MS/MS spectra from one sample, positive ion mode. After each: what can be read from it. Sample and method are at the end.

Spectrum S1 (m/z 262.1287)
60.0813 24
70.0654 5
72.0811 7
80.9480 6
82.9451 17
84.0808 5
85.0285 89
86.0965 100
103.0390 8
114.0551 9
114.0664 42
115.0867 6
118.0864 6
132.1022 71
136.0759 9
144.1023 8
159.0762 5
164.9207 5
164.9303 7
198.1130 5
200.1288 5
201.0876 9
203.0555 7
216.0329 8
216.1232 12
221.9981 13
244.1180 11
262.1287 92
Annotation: Level 3: CAR 4:1;O2 | C11H19NO6 | [M+H]+. Eluted at 0.3 min.
Peak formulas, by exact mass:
- 60.0813 = C3H10N+
- 70.0654 = C4H8N+
- 72.0811 = C4H10N+
- 84.0808 = C5H10N+
- 85.0285 = C4H5O2+
- 86.0965 = C5H12N+
- 103.0390 = C4H7O3+
- 114.0551 = C5H8NO2+
- 118.0864 = C5H12NO2+
- 132.1022 = C6H14NO2+
- 136.0759 = C8H10NO+
- 144.1023 = C7H14NO2+
- 198.1130 = C10H16NO3+ (CH2O2 + H2O lost)
- 200.1288 = C10H18NO3+ (CH2O3 lost)
- 203.0555 = C8H11O6+ (C3H9N lost)
- 216.1232 = C10H18NO4+ (CH2O2 lost)
- 244.1180 = C11H18NO5+ (H2O lost)
- 262.1287 = C11H20NO6+ precursor

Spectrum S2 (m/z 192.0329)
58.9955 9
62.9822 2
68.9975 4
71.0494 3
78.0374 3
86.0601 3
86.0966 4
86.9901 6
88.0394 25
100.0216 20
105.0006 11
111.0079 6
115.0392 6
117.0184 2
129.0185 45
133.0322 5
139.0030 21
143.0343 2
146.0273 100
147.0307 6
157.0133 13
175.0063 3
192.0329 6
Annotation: Ion C6H10NO4S+, likely [M+H]+ of C6H9NO4S; structure open. Likely class: Carboxylic acids and derivatives. Eluted at 0.3 min.
Candidates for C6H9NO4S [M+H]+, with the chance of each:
- 2-methyl-1,3-thiazolidine-2,4-dicarboxylic acid, CC1(C(=O)O)NC(C(=O)O)CS1, p=0.45
- 2-(carboxymethyl)-1,3-thiazolidine-4-carboxylic acid, O=C(O)CC1NC(C(=O)O)CS1, p=0.16
- thiomorpholine-3,5-dicarboxylic acid, O=C(O)C1CSCC(C(=O)O)N1, p=0.07
- not listed, p=0.32
Peak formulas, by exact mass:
- 58.9955 = C2H3S+
- 86.9901 = C3H3OS+
- 88.0394 = C3H6NO2+
- 100.0216 = C4H6NS+ (C2H4O4 lost)
- 105.0006 = C3H5O2S+ (C3H5NO2 lost)
- 111.0079 = C5H3O3+ (CH7NOS lost)
- 115.0392 = C5H7O3+ (CH3NOS lost)
- 129.0185 = C5H5O4+ (CH5NS lost)
- 133.0322 = C5H9O2S+ (CHNO2 lost)
- 146.0273 = C5H8NO2S+ (CH2O2 lost)
- 192.0329 = C6H10NO4S+ precursor

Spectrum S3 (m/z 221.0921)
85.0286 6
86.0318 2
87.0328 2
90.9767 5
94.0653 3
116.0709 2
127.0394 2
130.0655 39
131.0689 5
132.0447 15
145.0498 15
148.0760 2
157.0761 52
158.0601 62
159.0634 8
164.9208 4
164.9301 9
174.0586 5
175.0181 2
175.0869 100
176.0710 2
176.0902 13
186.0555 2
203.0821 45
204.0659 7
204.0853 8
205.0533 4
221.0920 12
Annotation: Ion C11H13N2O3+, likely [M+H]+ of C11H12N2O3; structure open. Eluted at 0.4 min.
Candidates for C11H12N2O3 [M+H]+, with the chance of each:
- Oxindolylalanine, NC(CC1C(=O)Nc2ccccc21)C(=O)O, p=0.33
- O=C(O)C1CC2(O)c3ccccc3NC2N1, p=0.12
- O=CC1CC2(O)c3ccccc3NC2(O)N1, p=0.05
- not listed, p=0.50
Peak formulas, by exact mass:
- 85.0286 = C4H5O2+
- 130.0655 = C9H8N+ (C2H5NO3 lost)
- 132.0447 = C8H6NO+ (C3H7NO2 lost)
- 157.0761 = C10H9N2+ (CH2O2 + H2O lost)
- 158.0601 = C10H8NO+ (CH5NO2 lost)
- 175.0869 = C10H11N2O+ (CH2O2 lost)
- 203.0821 = C11H11N2O2+ (H2O lost)
- 204.0659 = C11H10NO3+ (NH3 lost)
- 221.0920 = C11H13N2O3+ precursor

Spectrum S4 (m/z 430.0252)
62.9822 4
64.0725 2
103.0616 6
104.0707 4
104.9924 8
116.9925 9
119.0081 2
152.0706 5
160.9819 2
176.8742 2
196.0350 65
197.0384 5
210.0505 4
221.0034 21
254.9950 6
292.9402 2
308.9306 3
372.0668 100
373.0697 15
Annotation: No confident match or formula. Eluted at 0.5 min.

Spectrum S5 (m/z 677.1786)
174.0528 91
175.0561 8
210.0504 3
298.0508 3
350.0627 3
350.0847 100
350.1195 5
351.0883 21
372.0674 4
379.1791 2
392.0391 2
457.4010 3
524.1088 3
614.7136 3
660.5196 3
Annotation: Ion formula C28H34N2NaO16+; adduct and structure open. Likely class: Organooxygen compounds. Eluted at 0.5 min.
Peak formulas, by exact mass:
- 174.0528 = C8H9NNaO2+
- 350.0847 = C14H17NNaO8+

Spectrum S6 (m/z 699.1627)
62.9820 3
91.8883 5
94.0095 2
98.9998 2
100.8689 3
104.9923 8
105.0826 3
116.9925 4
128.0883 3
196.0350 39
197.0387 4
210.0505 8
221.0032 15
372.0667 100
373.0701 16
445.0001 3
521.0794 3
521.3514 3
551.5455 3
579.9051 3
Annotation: Unknown. Eluted at 0.5 min.

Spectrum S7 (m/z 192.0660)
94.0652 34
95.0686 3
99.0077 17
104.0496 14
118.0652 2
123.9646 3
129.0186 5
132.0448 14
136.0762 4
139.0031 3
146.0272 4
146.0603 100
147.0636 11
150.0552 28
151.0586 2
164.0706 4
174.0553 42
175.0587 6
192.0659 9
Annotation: Ion formula C10H10NO3+; adduct and structure open. Eluted at 0.5 min.
Peak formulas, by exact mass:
- 94.0652 = C6H8N+ (C4H2O3 lost)
- 99.0077 = C4H3O3+ (C6H7N lost)
- 104.0496 = C7H6N+ (C3H4O3 lost)
- 132.0448 = C8H6NO+ (C2H4O2 lost)
- 146.0603 = C9H8NO+ (CH2O2 lost)
- 150.0552 = C8H8NO2+ (C2H2O lost)
- 174.0553 = C10H8NO2+ (H2O lost)
- 192.0659 = C10H10NO3+ precursor

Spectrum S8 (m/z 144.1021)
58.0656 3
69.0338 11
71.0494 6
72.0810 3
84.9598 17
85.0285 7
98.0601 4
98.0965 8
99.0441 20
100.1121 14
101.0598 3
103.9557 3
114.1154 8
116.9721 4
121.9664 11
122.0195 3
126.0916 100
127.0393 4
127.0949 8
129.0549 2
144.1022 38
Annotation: Ion formula C7H14NO2+; adduct and structure open. May be an in-source fragment. Eluted at 0.5 min.
Peak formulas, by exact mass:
- 69.0338 = C4H5O+ (C3H9NO lost)
- 71.0494 = C4H7O+ (C3H7NO lost)
- 85.0285 = C4H5O2+ (C3H9N lost)
- 98.0601 = C5H8NO+ (C2H6O lost)
- 98.0965 = C6H12N+ (CH2O2 lost)
- 99.0441 = C5H7O2+ (C2H7N lost)
- 100.1121 = C6H14N+ (CO2 lost)
- 126.0916 = C7H12NO+ (H2O lost)
- 144.1022 = C7H14NO2+ precursor

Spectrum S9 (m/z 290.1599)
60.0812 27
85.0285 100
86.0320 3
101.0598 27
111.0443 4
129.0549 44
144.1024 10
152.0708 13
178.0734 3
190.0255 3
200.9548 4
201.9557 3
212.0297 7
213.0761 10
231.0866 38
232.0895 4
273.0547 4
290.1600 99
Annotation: Lipid: CAR 6:1;O2 (C13H23NO6, [M+H]+). Only the carbons, unsaturation and extra oxygens of the chain are known. Eluted at 0.6 min.
Peak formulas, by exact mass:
- 60.0812 = C3H10N+
- 85.0285 = C4H5O2+
- 101.0598 = C5H9O2+
- 111.0443 = C6H7O2+
- 129.0549 = C6H9O3+
- 144.1024 = C7H14NO2+
- 152.0708 = C8H10NO2+
- 213.0761 = C10H13O5+ (C3H11NO lost)
- 231.0866 = C10H15O6+ (C3H9N lost)
- 290.1600 = C13H24NO6+ precursor

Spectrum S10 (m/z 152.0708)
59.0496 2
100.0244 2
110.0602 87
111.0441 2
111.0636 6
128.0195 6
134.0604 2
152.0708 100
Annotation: Ion formula C8H10NO2+; adduct and structure open. Eluted at 0.7 min.
Peak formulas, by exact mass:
- 110.0602 = C6H8NO+ (C2H2O lost)
- 152.0708 = C8H10NO2+ precursor

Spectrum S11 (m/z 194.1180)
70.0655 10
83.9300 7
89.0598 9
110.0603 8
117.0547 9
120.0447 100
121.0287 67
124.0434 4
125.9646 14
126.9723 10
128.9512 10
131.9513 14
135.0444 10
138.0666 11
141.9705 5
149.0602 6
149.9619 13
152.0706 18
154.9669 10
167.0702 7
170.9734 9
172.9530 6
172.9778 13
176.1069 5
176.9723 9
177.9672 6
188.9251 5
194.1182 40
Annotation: Ion C11H16NO2+, likely [M+H]+ of C11H15NO2; structure open. Likely class: Benzene and substituted derivatives. Eluted at 0.7 min.
Candidates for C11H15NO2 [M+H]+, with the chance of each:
- Butyl anthranilate, CCCCOC(=O)c1ccccc1N, p=0.11
- Isobutyl anthranilate, CC(C)COC(=O)c1ccccc1N, p=0.07
- not listed, p=0.82
Peak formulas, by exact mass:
- 70.0655 = C4H8N+
- 110.0603 = C6H8NO+ (C5H8O lost)
- 120.0447 = C7H6NO+ (C4H10O lost)
- 121.0287 = C7H5O2+ (C4H11N lost)
- 135.0444 = C8H7O2+ (C3H9N lost)
- 149.0602 = C9H9O2+ (C2H7N lost)
- 152.0706 = C8H10NO2+ (C3H6 lost)
- 176.1069 = C11H14NO+ (H2O lost)
- 194.1182 = C11H16NO2+ precursor

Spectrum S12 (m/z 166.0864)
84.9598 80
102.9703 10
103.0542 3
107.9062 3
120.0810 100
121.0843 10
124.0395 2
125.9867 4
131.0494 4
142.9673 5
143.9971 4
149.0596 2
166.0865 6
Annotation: Ion formula C9H12NO2+; adduct and structure open. May be an in-source fragment. Eluted at 0.9 min.
Peak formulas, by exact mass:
- 120.0810 = C8H10N+ (CH2O2 lost)
- 166.0865 = C9H12NO2+ precursor

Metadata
Organism: Homo sapiens
MS platform: Q Exactive
Study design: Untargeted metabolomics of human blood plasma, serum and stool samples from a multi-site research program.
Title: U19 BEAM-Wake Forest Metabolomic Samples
